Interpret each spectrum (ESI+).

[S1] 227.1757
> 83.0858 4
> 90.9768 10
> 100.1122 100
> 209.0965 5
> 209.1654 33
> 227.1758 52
The ion is C12H23N2O2+. Confidence 1.00. RT 9.0 min.
Peak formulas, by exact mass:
  83.0858 C6H11+
  100.1122 C6H14N+
  209.1654 C12H21N2O+ loss of H2O
  227.1758 C12H23N2O2+ (precursor)

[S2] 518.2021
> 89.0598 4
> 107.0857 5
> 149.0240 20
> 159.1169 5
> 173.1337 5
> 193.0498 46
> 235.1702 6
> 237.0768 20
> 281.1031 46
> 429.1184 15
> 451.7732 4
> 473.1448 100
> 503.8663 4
Formula only (level 4): ion C26H32NO10+; adduct uncertain. RT 9.3 min.
Peak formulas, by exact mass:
  89.0598 C4H9O2+
  107.0857 C8H11+
  149.0240 C8H5O3+
  159.1169 C12H15+
  173.1337 C13H17+
  193.0498 C10H9O4+
  235.1702 C15H23O2+
  237.0768 C12H13O5+
  281.1031 C14H17O6+
  429.1184 C22H21O9+ loss of C4H11NO
  473.1448 C24H25O10+ loss of C2H7N

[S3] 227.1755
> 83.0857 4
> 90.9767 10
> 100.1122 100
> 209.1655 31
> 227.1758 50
The ion is C12H23N2O2+. Confidence 1.00. RT 8.8 min.
Peak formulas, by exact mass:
  83.0857 C6H11+
  100.1122 C6H14N+
  209.1655 C12H21N2O+ loss of H2O
  227.1758 C12H23N2O2+ (precursor)

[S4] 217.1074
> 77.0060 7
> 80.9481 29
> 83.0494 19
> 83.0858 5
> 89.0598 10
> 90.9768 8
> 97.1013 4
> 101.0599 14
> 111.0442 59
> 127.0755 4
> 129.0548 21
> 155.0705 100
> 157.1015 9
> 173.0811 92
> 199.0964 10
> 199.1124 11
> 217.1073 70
The ion is C10H17O5+. Confidence 0.95. RT 9.3 min.
Peak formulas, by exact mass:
  83.0494 C5H7O+
  83.0858 C6H11+
  89.0598 C4H9O2+
  97.1013 C7H13+
  101.0599 C5H9O2+
  111.0442 C6H7O2+
  127.0755 C7H11O2+ loss of C3H6O3
  129.0548 C6H9O3+ loss of C4H8O2
  155.0705 C8H11O3+ loss of C2H6O2
  173.0811 C8H13O4+ loss of C2H4O
  199.0964 C10H15O4+ loss of H2O
  217.1073 C10H17O5+ (precursor)

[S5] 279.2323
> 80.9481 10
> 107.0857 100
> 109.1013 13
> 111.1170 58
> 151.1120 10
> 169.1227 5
The ion is C18H31O2+. Confidence 0.99. RT 9.1 min.
Peak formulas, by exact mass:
  107.0857 C8H11+
  109.1013 C8H13+
  111.1170 C8H15+
  151.1120 C10H15O+
  169.1227 C10H17O2+

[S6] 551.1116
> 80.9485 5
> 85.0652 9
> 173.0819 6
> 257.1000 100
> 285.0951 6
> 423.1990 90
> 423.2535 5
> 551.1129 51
Unassigned. RT 9.1 min.

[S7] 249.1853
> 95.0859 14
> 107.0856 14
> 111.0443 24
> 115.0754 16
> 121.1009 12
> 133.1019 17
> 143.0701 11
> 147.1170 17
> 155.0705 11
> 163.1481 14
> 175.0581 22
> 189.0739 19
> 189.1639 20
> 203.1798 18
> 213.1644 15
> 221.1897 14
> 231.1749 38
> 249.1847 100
The ion is C16H25O2+. Confidence 1.00. RT 9.3 min.
Peak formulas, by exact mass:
  95.0859 C7H11+
  107.0856 C8H11+
  111.0443 C6H7O2+
  115.0754 C6H11O2+
  121.1009 C9H13+
  133.1019 C10H13+
  147.1170 C11H15+
  163.1481 C12H19+ loss of C4H6O2
  189.1639 C14H21+ loss of C2H4O2
  203.1798 C15H23+ loss of CH2O2
  213.1644 C16H21+ loss of 2 H2O
  221.1897 C15H25O+ loss of CO
  231.1749 C16H23O+ loss of H2O
  249.1847 C16H25O2+ (precursor)

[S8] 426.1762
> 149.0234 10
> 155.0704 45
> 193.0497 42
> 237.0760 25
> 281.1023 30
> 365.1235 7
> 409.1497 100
C20H28NO9+; most likely C20H24O9 as [M+NH4]+. No structure assigned. Class: Carboxylic acids and derivatives. Confidence 0.94. RT 8.9 min.
Chance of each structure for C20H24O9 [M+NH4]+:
  O=C1CCCCC(=O)OCCOC(=O)c2cccc(c2)C(=O)OCCOCCO1: 0.10
  O=C1CCCCC(=O)OCCOC(=O)c2ccccc2C(=O)OCCOCCO1: 0.05
  other: 0.85
Peak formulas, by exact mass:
  149.0234 C8H5O3+
  155.0704 C8H11O3+
  193.0497 C10H9O4+
  237.0760 C12H13O5+
  281.1023 C14H17O6+
  365.1235 C18H21O8+ loss of C2H7NO
  409.1497 C20H25O9+ loss of NH3

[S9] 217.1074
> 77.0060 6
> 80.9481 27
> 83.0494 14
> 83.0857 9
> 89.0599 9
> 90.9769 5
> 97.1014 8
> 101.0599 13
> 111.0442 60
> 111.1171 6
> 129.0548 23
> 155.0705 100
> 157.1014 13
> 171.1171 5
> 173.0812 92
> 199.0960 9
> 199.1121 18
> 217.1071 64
The ion is C10H17O5+. Confidence 0.95. RT 9.2 min.
Peak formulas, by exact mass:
  83.0494 C5H7O+
  83.0857 C6H11+
  89.0599 C4H9O2+
  97.1014 C7H13+
  101.0599 C5H9O2+
  111.0442 C6H7O2+
  111.1171 C8H15+
  129.0548 C6H9O3+ loss of C4H8O2
  155.0705 C8H11O3+ loss of C2H6O2
  173.0812 C8H13O4+ loss of C2H4O
  199.0960 C10H15O4+ loss of H2O
  217.1071 C10H17O5+ (precursor)

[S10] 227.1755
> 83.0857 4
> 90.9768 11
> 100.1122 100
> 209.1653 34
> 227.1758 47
The ion is C12H23N2O2+. Confidence 1.00. RT 9.3 min.
Peak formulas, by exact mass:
  83.0857 C6H11+
  100.1122 C6H14N+
  209.1653 C12H21N2O+ loss of H2O
  227.1758 C12H23N2O2+ (precursor)

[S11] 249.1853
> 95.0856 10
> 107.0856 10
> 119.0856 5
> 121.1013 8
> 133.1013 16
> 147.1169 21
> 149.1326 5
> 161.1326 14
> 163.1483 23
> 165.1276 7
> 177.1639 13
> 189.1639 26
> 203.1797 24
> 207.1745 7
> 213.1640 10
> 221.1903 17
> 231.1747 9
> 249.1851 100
The ion is C16H25O2+. Confidence 1.00. RT 9.1 min.
Peak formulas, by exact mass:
  95.0856 C7H11+
  107.0856 C8H11+
  119.0856 C9H11+
  121.1013 C9H13+
  133.1013 C10H13+
  147.1169 C11H15+
  149.1326 C11H17+
  161.1326 C12H17+ loss of C4H8O2
  163.1483 C12H19+ loss of C4H6O2
  165.1276 C11H17O+ loss of C5H8O
  177.1639 C13H21+ loss of C3H4O2
  189.1639 C14H21+ loss of C2H4O2
  203.1797 C15H23+ loss of CH2O2
  207.1745 C14H23O+ loss of C2H2O
  213.1640 C16H21+ loss of 2 H2O
  221.1903 C15H25O+ loss of CO
  231.1747 C16H23O+ loss of H2O
  249.1851 C16H25O2+ (precursor)

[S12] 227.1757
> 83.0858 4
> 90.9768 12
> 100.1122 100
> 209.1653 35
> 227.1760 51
The ion is C12H23N2O2+. Confidence 1.00. RT 9.4 min.
Peak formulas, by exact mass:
  83.0858 C6H11+
  100.1122 C6H14N+
  209.1653 C12H21N2O+ loss of H2O
  227.1760 C12H23N2O2+ (precursor)

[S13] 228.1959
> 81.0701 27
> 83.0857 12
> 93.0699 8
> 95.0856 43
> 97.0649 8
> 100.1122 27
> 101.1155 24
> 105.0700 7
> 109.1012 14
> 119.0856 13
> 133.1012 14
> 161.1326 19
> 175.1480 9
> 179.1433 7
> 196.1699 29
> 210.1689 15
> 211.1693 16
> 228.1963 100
The ion is C13H26NO2+. Confidence 1.00. RT 8.7 min.
Peak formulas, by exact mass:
  81.0701 C6H9+
  83.0857 C6H11+
  93.0699 C7H9+
  95.0856 C7H11+
  97.0649 C6H9O+
  100.1122 C6H14N+
  105.0700 C8H9+
  109.1012 C8H13+
  119.0856 C9H11+
  133.1012 C10H13+ loss of C3H13NO2
  161.1326 C12H17+ loss of CH9NO2
  175.1480 C13H19+ loss of 2 H2O + NH3
  179.1433 C12H19O+ loss of CH7NO
  196.1699 C12H22NO+ loss of CH4O
  211.1693 C13H23O2+ loss of NH3
  228.1963 C13H26NO2+ (precursor)

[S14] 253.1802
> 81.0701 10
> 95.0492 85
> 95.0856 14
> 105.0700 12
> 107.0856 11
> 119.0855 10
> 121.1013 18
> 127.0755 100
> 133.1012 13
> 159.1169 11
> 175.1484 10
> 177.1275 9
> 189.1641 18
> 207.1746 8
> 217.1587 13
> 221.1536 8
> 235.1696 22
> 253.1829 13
The ion is C15H25O3+. Confidence 1.00. RT 9.0 min.
Peak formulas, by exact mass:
  81.0701 C6H9+
  95.0492 C6H7O+
  95.0856 C7H11+
  105.0700 C8H9+
  107.0856 C8H11+
  119.0855 C9H11+
  121.1013 C9H13+
  127.0755 C7H11O2+
  133.1012 C10H13+
  159.1169 C12H15+ loss of C3H10O3
  175.1484 C13H19+ loss of C2H6O3
  177.1275 C12H17O+ loss of C3H8O2
  189.1641 C14H21+ loss of CH2O2 + H2O
  207.1746 C14H23O+ loss of CH2O2
  217.1587 C15H21O+ loss of 2 H2O
  221.1536 C14H21O2+ loss of CH4O
  235.1696 C15H23O2+ loss of H2O
  253.1829 C15H25O3+ (precursor)

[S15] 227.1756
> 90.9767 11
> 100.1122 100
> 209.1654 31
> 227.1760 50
The ion is C12H23N2O2+. Confidence 1.00. RT 9.2 min.
Peak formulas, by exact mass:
  100.1122 C6H14N+
  209.1654 C12H21N2O+ loss of H2O
  227.1760 C12H23N2O2+ (precursor)

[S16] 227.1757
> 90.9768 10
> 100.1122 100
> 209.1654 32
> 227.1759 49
The ion is C12H23N2O2+. Confidence 1.00. RT 8.9 min.
Peak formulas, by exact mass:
  100.1122 C6H14N+
  209.1654 C12H21N2O+ loss of H2O
  227.1759 C12H23N2O2+ (precursor)

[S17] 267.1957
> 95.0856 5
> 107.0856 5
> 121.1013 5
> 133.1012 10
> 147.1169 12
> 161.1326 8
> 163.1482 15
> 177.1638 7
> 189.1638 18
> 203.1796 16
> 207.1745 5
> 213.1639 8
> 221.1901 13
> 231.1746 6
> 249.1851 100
C16H27O3+; most likely C16H26O3 as [M+H]+. No structure assigned. Confidence 0.96. RT 9.1 min.
Peak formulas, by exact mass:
  95.0856 C7H11+
  107.0856 C8H11+
  121.1013 C9H13+
  133.1012 C10H13+
  147.1169 C11H15+
  161.1326 C12H17+
  163.1482 C12H19+
  177.1638 C13H21+ loss of C3H6O3
  189.1638 C14H21+ loss of C2H6O3
  203.1796 C15H23+ loss of CH2O2 + H2O
  207.1745 C14H23O+ loss of C2H4O2
  213.1639 C16H21+ loss of 3 H2O
  221.1901 C15H25O+ loss of CH2O2
  231.1746 C16H23O+ loss of 2 H2O
  249.1851 C16H25O2+ loss of H2O

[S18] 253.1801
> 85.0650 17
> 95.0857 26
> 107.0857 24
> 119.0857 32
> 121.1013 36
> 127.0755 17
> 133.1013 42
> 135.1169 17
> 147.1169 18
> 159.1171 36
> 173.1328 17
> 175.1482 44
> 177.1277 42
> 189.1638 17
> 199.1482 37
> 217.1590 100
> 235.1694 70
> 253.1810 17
The ion is C15H25O3+. Confidence 1.00. RT 8.9 min.
Peak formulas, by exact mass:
  85.0650 C5H9O+
  95.0857 C7H11+
  107.0857 C8H11+
  119.0857 C9H11+
  121.1013 C9H13+
  127.0755 C7H11O2+
  133.1013 C10H13+
  135.1169 C10H15+
  147.1169 C11H15+
  159.1171 C12H15+ loss of C3H10O3
  173.1328 C13H17+ loss of C2H8O3
  175.1482 C13H19+ loss of C2H6O3
  177.1277 C12H17O+ loss of C3H8O2
  189.1638 C14H21+ loss of CH2O2 + H2O
  199.1482 C15H19+ loss of 3 H2O
  217.1590 C15H21O+ loss of 2 H2O
  235.1694 C15H23O2+ loss of H2O
  253.1810 C15H25O3+ (precursor)

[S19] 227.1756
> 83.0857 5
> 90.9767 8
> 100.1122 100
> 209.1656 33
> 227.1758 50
The ion is C12H23N2O2+. Confidence 1.00. RT 8.7 min.
Peak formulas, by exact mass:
  83.0857 C6H11+
  100.1122 C6H14N+
  209.1656 C12H21N2O+ loss of H2O
  227.1758 C12H23N2O2+ (precursor)

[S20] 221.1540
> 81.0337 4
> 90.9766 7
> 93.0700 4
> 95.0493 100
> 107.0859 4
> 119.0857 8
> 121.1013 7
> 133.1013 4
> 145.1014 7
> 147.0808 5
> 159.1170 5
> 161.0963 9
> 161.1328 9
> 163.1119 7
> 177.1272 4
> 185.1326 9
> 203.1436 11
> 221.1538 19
The ion is C14H21O2+. Confidence 1.00. RT 9.0 min.
Peak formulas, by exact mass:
  81.0337 C5H5O+
  93.0700 C7H9+
  95.0493 C6H7O+
  107.0859 C8H11+
  119.0857 C9H11+
  121.1013 C9H13+
  133.1013 C10H13+ loss of C4H8O2
  145.1014 C11H13+ loss of C3H8O2
  147.0808 C10H11O+ loss of C4H10O
  159.1170 C12H15+ loss of C2H6O2
  161.0963 C11H13O+ loss of C3H8O
  161.1328 C12H17+ loss of C2H4O2
  163.1119 C11H15O+ loss of C3H6O
  177.1272 C12H17O+ loss of C2H4O
  185.1326 C14H17+ loss of 2 H2O
  203.1436 C14H19O+ loss of H2O
  221.1538 C14H21O2+ (precursor)

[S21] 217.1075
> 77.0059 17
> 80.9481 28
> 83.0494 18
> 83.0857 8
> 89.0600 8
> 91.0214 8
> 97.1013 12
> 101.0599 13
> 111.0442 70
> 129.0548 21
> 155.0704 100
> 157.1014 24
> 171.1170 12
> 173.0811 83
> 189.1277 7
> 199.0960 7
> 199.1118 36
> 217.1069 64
The ion is C10H17O5+. Confidence 0.99. RT 9.1 min.
Chance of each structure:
  Lactone G (AA-DEG), O=C1CCCCC(=O)OCCOCCO1 as [M+H]+: 0.30
  bis(2-hydroxyethyl) hexanedioate, O=C(CCCCC(=O)OCCO)OCCO as [M+H-H2O]+: 0.10
  6-[2-(2-hydroxyethoxy)ethoxy]-6-oxohexanoic acid, O=C(O)CCCCC(=O)OCCOCCO as [M+H-H2O]+: 0.09
  other: 0.51
Peak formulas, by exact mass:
  83.0494 C5H7O+
  83.0857 C6H11+
  89.0600 C4H9O2+
  97.1013 C7H13+
  101.0599 C5H9O2+
  111.0442 C6H7O2+
  129.0548 C6H9O3+ loss of C4H8O2
  155.0704 C8H11O3+ loss of C2H6O2
  173.0811 C8H13O4+ loss of C2H4O
  199.0960 C10H15O4+ loss of H2O
  217.1069 C10H17O5+ (precursor)

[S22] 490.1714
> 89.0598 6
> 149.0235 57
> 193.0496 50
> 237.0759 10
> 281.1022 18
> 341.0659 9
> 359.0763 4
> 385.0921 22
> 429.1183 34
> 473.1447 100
C24H28NO10+; most likely C24H24O10 as [M+NH4]+. No structure assigned. Confidence 0.99. RT 9.3 min.
Chance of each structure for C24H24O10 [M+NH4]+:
  O=C1OCCOCCOC(=O)c2ccc(cc2)C(=O)OCCOCCOC(=O)c2ccc1cc2: 0.22
  O=C1OCCOCCOC(=O)c2cccc(c2)C(=O)OCCOCCOC(=O)c2cccc1c2: 0.13
  O=C1OCCOCCOC(=O)c2ccccc2C(=O)OCCOCCOC(=O)c2ccccc21: 0.05
  other: 0.60
Peak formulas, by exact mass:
  89.0598 C4H9O2+
  149.0235 C8H5O3+
  193.0496 C10H9O4+
  237.0759 C12H13O5+
  281.1022 C14H17O6+
  341.0659 C18H13O7+
  359.0763 C18H15O8+
  385.0921 C20H17O8+
  429.1183 C22H21O9+ loss of C2H7NO
  473.1447 C24H25O10+ loss of NH3

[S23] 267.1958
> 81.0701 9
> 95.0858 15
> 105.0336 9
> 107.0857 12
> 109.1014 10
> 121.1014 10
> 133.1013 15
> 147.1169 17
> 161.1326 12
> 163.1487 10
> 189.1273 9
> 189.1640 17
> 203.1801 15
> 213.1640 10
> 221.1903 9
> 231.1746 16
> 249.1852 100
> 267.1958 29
C16H27O3+; most likely C16H26O3 as [M+H]+. No structure assigned. Confidence 0.94. RT 9.2 min.
Peak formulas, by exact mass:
  81.0701 C6H9+
  95.0858 C7H11+
  105.0336 C7H5O+
  107.0857 C8H11+
  109.1014 C8H13+
  121.1014 C9H13+
  133.1013 C10H13+
  147.1169 C11H15+
  161.1326 C12H17+
  163.1487 C12H19+
  189.1273 C13H17O+ loss of C3H10O2
  189.1640 C14H21+ loss of C2H6O3
  203.1801 C15H23+ loss of CH2O2 + H2O
  213.1640 C16H21+ loss of 3 H2O
  221.1903 C15H25O+ loss of CH2O2
  231.1746 C16H23O+ loss of 2 H2O
  249.1852 C16H25O2+ loss of H2O
  267.1958 C16H27O3+ (precursor)

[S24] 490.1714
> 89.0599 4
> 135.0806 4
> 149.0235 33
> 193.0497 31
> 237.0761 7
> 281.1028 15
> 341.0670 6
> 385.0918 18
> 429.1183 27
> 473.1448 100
C24H28NO10+; most likely C24H24O10 as [M+NH4]+. No structure assigned. Class: Carboxylic acids and derivatives. Confidence 0.99. RT 9.4 min.
Chance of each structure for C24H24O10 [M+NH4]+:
  O=C1OCCOCCOC(=O)c2ccc(cc2)C(=O)OCCOCCOC(=O)c2ccc1cc2: 0.22
  O=C1OCCOCCOC(=O)c2cccc(c2)C(=O)OCCOCCOC(=O)c2cccc1c2: 0.13
  O=C1OCCOCCOC(=O)c2ccccc2C(=O)OCCOCCOC(=O)c2ccccc21: 0.05
  other: 0.60
Peak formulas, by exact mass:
  89.0599 C4H9O2+
  135.0806 C9H11O+
  149.0235 C8H5O3+
  193.0497 C10H9O4+
  237.0761 C12H13O5+
  281.1028 C14H17O6+
  341.0670 C18H13O7+
  385.0918 C20H17O8+
  429.1183 C22H21O9+ loss of C2H7NO
  473.1448 C24H25O10+ loss of NH3

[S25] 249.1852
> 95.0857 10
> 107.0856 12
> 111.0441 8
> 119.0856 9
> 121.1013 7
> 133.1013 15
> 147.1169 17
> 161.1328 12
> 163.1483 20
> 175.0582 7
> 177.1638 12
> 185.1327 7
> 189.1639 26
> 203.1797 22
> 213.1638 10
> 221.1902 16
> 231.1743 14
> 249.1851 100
The ion is C16H25O2+. Confidence 1.00. RT 9.2 min.
Peak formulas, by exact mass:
  95.0857 C7H11+
  107.0856 C8H11+
  111.0441 C6H7O2+
  119.0856 C9H11+
  121.1013 C9H13+
  133.1013 C10H13+
  147.1169 C11H15+
  161.1328 C12H17+ loss of C4H8O2
  163.1483 C12H19+ loss of C4H6O2
  177.1638 C13H21+ loss of C3H4O2
  185.1327 C14H17+ loss of C2H8O2
  189.1639 C14H21+ loss of C2H4O2
  203.1797 C15H23+ loss of CH2O2
  213.1638 C16H21+ loss of 2 H2O
  221.1902 C15H25O+ loss of CO
  231.1743 C16H23O+ loss of H2O
  249.1851 C16H25O2+ (precursor)

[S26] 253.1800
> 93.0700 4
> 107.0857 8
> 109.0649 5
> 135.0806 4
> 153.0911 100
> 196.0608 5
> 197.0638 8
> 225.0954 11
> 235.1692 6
The ion is C15H25O3+. Confidence 1.00. RT 9.2 min.
Peak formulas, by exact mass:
  93.0700 C7H9+
  107.0857 C8H11+
  109.0649 C7H9O+
  135.0806 C9H11O+
  153.0911 C9H13O2+
  235.1692 C15H23O2+ loss of H2O

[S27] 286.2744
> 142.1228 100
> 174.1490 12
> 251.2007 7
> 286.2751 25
The ion is C17H36NO2+. Confidence 0.99. RT 9.3 min.
Peak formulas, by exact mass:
  142.1228 C8H16NO+
  174.1490 C9H20NO2+
  286.2751 C17H36NO2+ (precursor)

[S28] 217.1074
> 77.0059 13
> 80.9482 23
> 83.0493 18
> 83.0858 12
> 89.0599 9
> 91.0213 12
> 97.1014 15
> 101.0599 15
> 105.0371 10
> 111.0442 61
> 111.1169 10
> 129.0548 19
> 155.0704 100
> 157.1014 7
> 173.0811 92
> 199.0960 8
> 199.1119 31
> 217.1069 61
The ion is C10H17O5+. Confidence 0.99. RT 8.8 min.
Peak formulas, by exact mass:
  83.0493 C5H7O+
  83.0858 C6H11+
  89.0599 C4H9O2+
  97.1014 C7H13+
  101.0599 C5H9O2+
  111.0442 C6H7O2+
  111.1169 C8H15+
  129.0548 C6H9O3+ loss of C4H8O2
  155.0704 C8H11O3+ loss of C2H6O2
  173.0811 C8H13O4+ loss of C2H4O
  199.0960 C10H15O4+ loss of H2O
  217.1069 C10H17O5+ (precursor)

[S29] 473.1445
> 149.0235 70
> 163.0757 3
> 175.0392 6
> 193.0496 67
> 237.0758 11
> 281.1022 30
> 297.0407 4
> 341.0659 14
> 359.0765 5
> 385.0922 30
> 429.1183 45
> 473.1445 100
The ion is C24H25O10+. Confidence 0.97. RT 9.3 min.
Peak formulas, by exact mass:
  149.0235 C8H5O3+
  163.0757 C10H11O2+
  175.0392 C10H7O3+
  193.0496 C10H9O4+
  237.0758 C12H13O5+
  281.1022 C14H17O6+
  297.0407 C16H9O6+
  341.0659 C18H13O7+
  359.0765 C18H15O8+
  385.0922 C20H17O8+ loss of C4H8O2
  429.1183 C22H21O9+ loss of C2H4O
  473.1445 C24H25O10+ (precursor)

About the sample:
Source given for the study: environmental samples
Instrument: Q Exactive
Sample: material: reef water dissolved organic matter; setting: coral reef
Dataset: Moorea2021 Diel PearlJam Recharge
MassIVE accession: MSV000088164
